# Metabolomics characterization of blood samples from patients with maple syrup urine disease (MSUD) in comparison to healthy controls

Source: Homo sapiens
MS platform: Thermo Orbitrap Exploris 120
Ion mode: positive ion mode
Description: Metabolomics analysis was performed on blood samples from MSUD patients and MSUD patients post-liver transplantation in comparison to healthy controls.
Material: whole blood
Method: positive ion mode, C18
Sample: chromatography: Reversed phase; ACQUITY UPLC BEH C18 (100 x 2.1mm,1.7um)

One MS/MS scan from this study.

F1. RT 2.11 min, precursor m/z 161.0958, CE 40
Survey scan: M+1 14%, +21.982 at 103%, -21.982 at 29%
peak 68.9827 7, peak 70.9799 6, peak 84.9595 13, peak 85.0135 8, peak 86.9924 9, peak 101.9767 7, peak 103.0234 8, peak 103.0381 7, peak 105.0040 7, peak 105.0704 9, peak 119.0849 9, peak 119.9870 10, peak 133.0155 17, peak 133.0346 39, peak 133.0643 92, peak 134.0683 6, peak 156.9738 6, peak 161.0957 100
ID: Composition C11H13O+; not identified further. Confidence 0.92.
Peak assignments: m/z 105.0704 C8H9+ (C3H4O lost) | m/z 119.0849 C9H11+ (C2H2O lost) | m/z 133.0643 C9H9O+ (C2H4 lost) | m/z 161.0957 C11H13O+ precursor
Ranked candidates: Ethyl 3-phenylpropionate, CCOC(=O)CCc1ccccc1 as [M+H-H2O]+, p=10% | 1-(4-prop-2-enylphenyl)ethanone, C=CCc1ccc(C(C)=O)cc1 as [M+H]+, p=4% | 6-ethyl-2,3-dihydroinden-1-one, CCc1ccc2c(c1)C(=O)CC2 as [M+H]+, p=3% | something else, p=83%
